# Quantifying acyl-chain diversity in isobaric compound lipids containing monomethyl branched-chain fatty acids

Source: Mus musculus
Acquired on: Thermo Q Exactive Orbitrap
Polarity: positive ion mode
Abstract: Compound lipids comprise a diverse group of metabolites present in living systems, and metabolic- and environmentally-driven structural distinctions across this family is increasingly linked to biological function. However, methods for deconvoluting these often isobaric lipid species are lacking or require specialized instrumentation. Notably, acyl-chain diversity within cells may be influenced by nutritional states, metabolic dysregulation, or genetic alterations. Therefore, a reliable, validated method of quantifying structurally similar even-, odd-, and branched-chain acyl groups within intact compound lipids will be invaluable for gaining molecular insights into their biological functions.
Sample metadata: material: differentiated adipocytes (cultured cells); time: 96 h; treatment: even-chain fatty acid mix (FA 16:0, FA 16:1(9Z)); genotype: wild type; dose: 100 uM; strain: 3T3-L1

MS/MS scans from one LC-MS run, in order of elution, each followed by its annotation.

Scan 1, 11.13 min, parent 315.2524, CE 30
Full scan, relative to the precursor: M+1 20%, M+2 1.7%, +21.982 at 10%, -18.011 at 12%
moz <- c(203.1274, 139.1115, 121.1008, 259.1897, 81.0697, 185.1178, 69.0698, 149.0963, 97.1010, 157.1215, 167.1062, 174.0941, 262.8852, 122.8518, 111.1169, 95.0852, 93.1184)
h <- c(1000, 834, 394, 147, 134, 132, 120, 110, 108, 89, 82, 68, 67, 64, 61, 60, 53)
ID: [M+H]+, C18H34O4, CCCCOC(=O)CCCCCCCCC(=O)OCCCC, Dibutyl sebacate [level 2] Isomers are not excluded. Class: Fatty Acyls.
Peak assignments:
- 259.1897: C14H27O4+ (C4H8 lost)
- 203.1274: C10H19O4+
- 167.1062: C10H15O2+
- 157.1215: C9H17O2+
- 149.0963: C10H13O+
- 139.1115: C9H15O+
- 121.1008: C9H13+
- 111.1169: C8H15+
- 97.1010: C7H13+
- 81.0697: C6H9+
- 69.0698: C5H9+

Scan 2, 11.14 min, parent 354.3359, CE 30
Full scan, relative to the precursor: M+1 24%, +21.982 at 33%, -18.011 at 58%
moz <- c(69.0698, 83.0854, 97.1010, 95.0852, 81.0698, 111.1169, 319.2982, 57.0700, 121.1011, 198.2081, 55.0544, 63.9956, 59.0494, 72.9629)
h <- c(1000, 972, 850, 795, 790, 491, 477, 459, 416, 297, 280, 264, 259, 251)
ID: Ion formula C22H44NO2+; adduct and structure open.
Peak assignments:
- 319.2982: C22H39O+ (H2O + NH3 lost)
- 121.1011: C9H13+
- 111.1169: C8H15+
- 97.1010: C7H13+
- 95.0852: C7H11+
- 83.0854: C6H11+
- 81.0698: C6H9+
- 69.0698: C5H9+
- 59.0494: C3H7O+
- 57.0700: C4H9+
- 55.0544: C4H7+

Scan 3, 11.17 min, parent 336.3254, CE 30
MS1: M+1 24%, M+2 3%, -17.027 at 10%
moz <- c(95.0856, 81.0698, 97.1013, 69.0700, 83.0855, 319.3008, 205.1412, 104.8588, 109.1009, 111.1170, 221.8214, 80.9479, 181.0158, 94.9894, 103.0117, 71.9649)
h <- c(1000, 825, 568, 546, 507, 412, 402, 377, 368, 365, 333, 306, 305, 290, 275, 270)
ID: Ion formula C22H42NO+; adduct and structure open.
Peak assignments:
- 111.1170: C8H15+
- 109.1009: C8H13+
- 97.1013: C7H13+
- 95.0856: C7H11+
- 83.0855: C6H11+
- 81.0698: C6H9+
- 69.0700: C5H9+

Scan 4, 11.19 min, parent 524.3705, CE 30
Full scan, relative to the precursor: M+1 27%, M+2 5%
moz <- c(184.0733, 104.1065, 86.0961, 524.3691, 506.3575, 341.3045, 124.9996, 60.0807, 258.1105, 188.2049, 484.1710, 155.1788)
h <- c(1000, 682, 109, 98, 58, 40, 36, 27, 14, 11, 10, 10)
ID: Level 3: LPC 18:0 | C26H54NO7P | [M+H]+.
Peak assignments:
- 524.3691: C26H55NO7P+ (precursor)
- 506.3575: C26H53NO6P+ (H2O lost)
- 341.3045: C21H41O3+
- 184.0733: C5H15NO4P+
- 104.1065: C5H14NO+
- 86.0961: C5H12N+

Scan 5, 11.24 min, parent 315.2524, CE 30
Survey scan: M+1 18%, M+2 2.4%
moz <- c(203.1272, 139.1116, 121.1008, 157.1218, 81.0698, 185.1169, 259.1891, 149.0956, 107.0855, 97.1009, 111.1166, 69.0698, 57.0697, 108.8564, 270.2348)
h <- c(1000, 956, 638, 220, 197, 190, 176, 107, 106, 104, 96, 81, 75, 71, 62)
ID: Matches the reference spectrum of Dibutyl sebacate. Formula C18H34O4, ion [M+H]+, structure CCCCOC(=O)CCCCCCCCC(=O)OCCCC. A positional isomer or stereoisomer could give the same spectrum.
Peak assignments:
- 259.1891: C14H27O4+ (C4H8 lost)
- 203.1272: C10H19O4+
- 185.1169: C10H17O3+
- 157.1218: C9H17O2+
- 149.0956: C10H13O+
- 139.1116: C9H15O+
- 121.1008: C9H13+
- 111.1166: C8H15+
- 107.0855: C8H11+
- 97.1009: C7H13+
- 81.0698: C6H9+
- 69.0698: C5H9+
- 57.0697: C4H9+

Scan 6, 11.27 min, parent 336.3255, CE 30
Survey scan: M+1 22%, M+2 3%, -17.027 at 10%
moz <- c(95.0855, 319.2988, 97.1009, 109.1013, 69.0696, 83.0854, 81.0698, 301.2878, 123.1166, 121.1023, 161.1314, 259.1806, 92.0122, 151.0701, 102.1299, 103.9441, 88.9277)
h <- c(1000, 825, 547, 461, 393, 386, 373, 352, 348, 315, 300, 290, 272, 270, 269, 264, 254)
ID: Ion formula C22H42NO+; adduct and structure open.
Peak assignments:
- 319.2988: C22H39O+ (NH3 lost)
- 301.2878: C22H37+ (H2O + NH3 lost)
- 161.1314: C12H17+
- 123.1166: C9H15+
- 109.1013: C8H13+
- 97.1009: C7H13+
- 95.0855: C7H11+
- 83.0854: C6H11+
- 81.0698: C6H9+
- 69.0696: C5H9+

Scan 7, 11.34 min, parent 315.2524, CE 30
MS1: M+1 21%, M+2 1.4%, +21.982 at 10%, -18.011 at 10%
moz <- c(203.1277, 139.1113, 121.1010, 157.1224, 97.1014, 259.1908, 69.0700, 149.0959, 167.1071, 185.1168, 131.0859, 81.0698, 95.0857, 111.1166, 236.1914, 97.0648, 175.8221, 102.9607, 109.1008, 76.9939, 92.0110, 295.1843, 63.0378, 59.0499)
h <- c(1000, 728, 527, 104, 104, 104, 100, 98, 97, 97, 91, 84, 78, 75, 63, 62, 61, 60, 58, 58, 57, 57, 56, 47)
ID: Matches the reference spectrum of Dibutyl sebacate. Formula C18H34O4, ion [M+H]+, structure C(CCCCCCCC(=O)OCCCC)C(=O)OCCCC. Isomers are not excluded. Compound class: Lipids and lipid-like molecules > Fatty Acyls.
Peak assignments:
- 203.1277: C10H19O4+
- 185.1168: C10H17O3+
- 167.1071: C10H15O2+
- 157.1224: C9H17O2+
- 149.0959: C10H13O+
- 139.1113: C9H15O+
- 131.0859: C10H11+
- 121.1010: C9H13+
- 111.1166: C8H15+
- 97.1014: C7H13+
- 97.0648: C6H9O+
- 95.0857: C7H11+
- 81.0698: C6H9+
- 69.0700: C5H9+

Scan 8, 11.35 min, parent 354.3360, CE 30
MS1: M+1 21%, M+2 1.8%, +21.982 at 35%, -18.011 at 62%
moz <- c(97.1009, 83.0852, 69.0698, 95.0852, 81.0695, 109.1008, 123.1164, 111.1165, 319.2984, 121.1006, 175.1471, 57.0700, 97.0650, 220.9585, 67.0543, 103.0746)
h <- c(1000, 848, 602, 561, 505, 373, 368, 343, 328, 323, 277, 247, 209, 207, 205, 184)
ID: Ion formula C22H44NO2+; adduct and structure open.
Peak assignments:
- 319.2984: C22H39O+ (H2O + NH3 lost)
- 175.1471: C13H19+
- 123.1164: C9H15+
- 121.1006: C9H13+
- 111.1165: C8H15+
- 109.1008: C8H13+
- 103.0746: C5H11O2+
- 97.1009: C7H13+
- 97.0650: C6H9O+
- 95.0852: C7H11+
- 83.0852: C6H11+
- 81.0695: C6H9+
- 69.0698: C5H9+
- 67.0543: C5H7+
- 57.0700: C4H9+

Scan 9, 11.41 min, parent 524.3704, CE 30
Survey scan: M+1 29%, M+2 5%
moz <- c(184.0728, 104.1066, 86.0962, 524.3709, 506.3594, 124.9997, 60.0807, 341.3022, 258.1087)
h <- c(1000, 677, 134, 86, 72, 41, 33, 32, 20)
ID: Fragments are those of a lysophosphatidylcholine. Mass fits LPC 18:0, C26H54NO7P, as [M+H]+.
Peak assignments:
- 524.3709: C26H55NO7P+ (precursor)
- 506.3594: C26H53NO6P+ (H2O lost)
- 184.0728: C5H15NO4P+
- 124.9997: C2H6O4P+
- 104.1066: C5H14NO+
- 86.0962: C5H12N+

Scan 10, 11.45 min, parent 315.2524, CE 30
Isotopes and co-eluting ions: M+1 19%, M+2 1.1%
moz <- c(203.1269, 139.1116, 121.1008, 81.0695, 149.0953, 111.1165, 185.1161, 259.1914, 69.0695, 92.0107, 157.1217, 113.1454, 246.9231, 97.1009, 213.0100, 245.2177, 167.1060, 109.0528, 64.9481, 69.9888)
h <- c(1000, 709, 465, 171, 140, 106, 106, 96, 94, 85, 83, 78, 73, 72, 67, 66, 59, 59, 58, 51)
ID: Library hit: Dibutyl sebacate; C18H34O4; [M+H]+; CCCCOC(=O)CCCCCCCCC(=O)OCCCC. No standard was run, so an isomer is possible.
Peak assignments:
- 203.1269: C10H19O4+
- 185.1161: C10H17O3+
- 167.1060: C10H15O2+
- 157.1217: C9H17O2+
- 149.0953: C10H13O+
- 139.1116: C9H15O+
- 121.1008: C9H13+
- 111.1165: C8H15+
- 97.1009: C7H13+
- 81.0695: C6H9+
- 69.0695: C5H9+

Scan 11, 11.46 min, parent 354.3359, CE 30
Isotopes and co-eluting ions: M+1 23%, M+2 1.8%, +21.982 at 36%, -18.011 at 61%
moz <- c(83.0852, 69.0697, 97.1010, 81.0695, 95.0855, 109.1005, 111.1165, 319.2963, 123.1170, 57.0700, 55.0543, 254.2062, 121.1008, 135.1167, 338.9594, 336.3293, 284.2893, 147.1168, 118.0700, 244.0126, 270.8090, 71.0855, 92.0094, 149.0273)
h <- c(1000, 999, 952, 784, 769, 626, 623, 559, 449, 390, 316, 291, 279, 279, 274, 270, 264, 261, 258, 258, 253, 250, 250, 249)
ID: Ion formula C22H44NO2+; adduct and structure open.
Peak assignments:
- 147.1168: C11H15+
- 135.1167: C10H15+
- 123.1170: C9H15+
- 121.1008: C9H13+
- 111.1165: C8H15+
- 109.1005: C8H13+
- 97.1010: C7H13+
- 95.0855: C7H11+
- 83.0852: C6H11+
- 81.0695: C6H9+
- 71.0855: C5H11+
- 69.0697: C5H9+
- 57.0700: C4H9+
- 55.0543: C4H7+

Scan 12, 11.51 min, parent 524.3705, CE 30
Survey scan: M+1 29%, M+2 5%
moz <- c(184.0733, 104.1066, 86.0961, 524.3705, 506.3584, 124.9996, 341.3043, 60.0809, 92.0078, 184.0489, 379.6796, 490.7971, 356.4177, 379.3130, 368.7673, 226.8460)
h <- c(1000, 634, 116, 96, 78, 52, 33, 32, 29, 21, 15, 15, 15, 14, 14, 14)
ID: Level 3: LPC 18:0 | C26H54NO7P | [M+H]+.
Peak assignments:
- 524.3705: C26H55NO7P+ (precursor)
- 506.3584: C26H53NO6P+ (H2O lost)
- 184.0733: C5H15NO4P+
- 124.9996: C2H6O4P+
- 104.1066: C5H14NO+
- 86.0961: C5H12N+

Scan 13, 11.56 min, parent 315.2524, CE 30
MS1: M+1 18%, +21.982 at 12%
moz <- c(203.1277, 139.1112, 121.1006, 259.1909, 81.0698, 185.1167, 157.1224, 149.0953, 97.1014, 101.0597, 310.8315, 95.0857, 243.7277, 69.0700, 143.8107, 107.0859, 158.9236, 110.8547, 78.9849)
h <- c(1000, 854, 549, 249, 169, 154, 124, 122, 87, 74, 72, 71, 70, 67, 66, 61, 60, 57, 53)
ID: [M+H]+ of Dibutyl sebacate (C18H34O4); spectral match. CCCCOC(=O)CCCCCCCCC(=O)OCCCC Regioisomers cannot be ruled out by MS2. Class: Fatty Acyls.
Peak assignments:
- 203.1277: C10H19O4+
- 185.1167: C10H17O3+
- 157.1224: C9H17O2+
- 149.0953: C10H13O+
- 139.1112: C9H15O+
- 121.1006: C9H13+
- 107.0859: C8H11+
- 101.0597: C5H9O2+
- 97.1014: C7H13+
- 95.0857: C7H11+
- 81.0698: C6H9+
- 69.0700: C5H9+

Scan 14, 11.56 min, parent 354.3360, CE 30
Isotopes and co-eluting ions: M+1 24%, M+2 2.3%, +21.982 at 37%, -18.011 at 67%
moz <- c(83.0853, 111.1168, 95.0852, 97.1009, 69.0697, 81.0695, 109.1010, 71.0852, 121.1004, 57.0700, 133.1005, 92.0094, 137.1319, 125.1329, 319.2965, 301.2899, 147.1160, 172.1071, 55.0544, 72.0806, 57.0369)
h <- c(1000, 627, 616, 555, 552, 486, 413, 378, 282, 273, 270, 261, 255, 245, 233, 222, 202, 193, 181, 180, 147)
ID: Ion formula C22H44NO2+; adduct and structure open.
Peak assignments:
- 147.1160: C11H15+
- 137.1319: C10H17+
- 133.1005: C10H13+
- 125.1329: C9H17+
- 121.1004: C9H13+
- 111.1168: C8H15+
- 109.1010: C8H13+
- 97.1009: C7H13+
- 95.0852: C7H11+
- 83.0853: C6H11+
- 81.0695: C6H9+
- 72.0806: C4H10N+
- 71.0852: C5H11+
- 69.0697: C5H9+
- 57.0700: C4H9+
- 55.0544: C4H7+

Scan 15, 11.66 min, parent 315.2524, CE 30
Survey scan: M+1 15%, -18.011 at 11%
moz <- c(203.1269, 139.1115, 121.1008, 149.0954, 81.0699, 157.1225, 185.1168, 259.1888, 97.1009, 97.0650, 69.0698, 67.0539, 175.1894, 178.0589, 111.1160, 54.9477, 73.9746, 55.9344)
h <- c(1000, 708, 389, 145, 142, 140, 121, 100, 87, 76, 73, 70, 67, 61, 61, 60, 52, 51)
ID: [M+H]+ of Dibutyl sebacate (C18H34O4); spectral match. CCCCOC(=O)CCCCCCCCC(=O)OCCCC. Class: Lipids and lipid-like molecules > Fatty Acyls.
Peak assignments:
- 259.1888: C14H27O4+ (C4H8 lost)
- 203.1269: C10H19O4+
- 185.1168: C10H17O3+
- 157.1225: C9H17O2+
- 149.0954: C10H13O+
- 139.1115: C9H15O+
- 121.1008: C9H13+
- 111.1160: C8H15+
- 97.1009: C7H13+
- 97.0650: C6H9O+
- 81.0699: C6H9+
- 69.0698: C5H9+
- 67.0539: C5H7+

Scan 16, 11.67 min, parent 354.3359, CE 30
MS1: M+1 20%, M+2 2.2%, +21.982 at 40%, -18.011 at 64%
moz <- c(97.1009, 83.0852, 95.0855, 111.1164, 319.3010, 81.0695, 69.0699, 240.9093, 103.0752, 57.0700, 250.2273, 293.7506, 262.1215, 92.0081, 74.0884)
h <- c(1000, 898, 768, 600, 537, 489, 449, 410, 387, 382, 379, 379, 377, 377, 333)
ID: Ion formula C22H44NO2+; adduct and structure open.
Peak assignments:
- 111.1164: C8H15+
- 103.0752: C5H11O2+
- 97.1009: C7H13+
- 95.0855: C7H11+
- 83.0852: C6H11+
- 81.0695: C6H9+
- 69.0699: C5H9+
- 57.0700: C4H9+

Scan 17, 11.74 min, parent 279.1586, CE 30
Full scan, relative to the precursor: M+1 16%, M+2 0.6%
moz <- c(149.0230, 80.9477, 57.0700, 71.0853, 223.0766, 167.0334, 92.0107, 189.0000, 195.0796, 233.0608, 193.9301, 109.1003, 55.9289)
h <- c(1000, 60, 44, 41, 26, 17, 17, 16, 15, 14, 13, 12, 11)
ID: Ion formula C16H23O4+; adduct and structure open.
Peak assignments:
- 149.0230: C8H5O3+
- 71.0853: C5H11+
- 57.0700: C4H9+

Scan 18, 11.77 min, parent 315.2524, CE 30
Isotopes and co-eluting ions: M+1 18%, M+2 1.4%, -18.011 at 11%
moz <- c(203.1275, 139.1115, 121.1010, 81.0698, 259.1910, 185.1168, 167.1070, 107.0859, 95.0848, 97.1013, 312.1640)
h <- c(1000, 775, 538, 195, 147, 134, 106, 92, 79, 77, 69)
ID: C18H34O4, seen as [M+H]+. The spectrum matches Dibutyl sebacate, CCCCOC(=O)CCCCCCCCC(=O)OCCCC (MSI level 2). No standard was run, so an isomer is possible. Compound class: Lipids and lipid-like molecules > Fatty Acyls.
Peak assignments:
- 203.1275: C10H19O4+
- 185.1168: C10H17O3+
- 167.1070: C10H15O2+
- 139.1115: C9H15O+
- 121.1010: C9H13+
- 107.0859: C8H11+
- 97.1013: C7H13+
- 81.0698: C6H9+
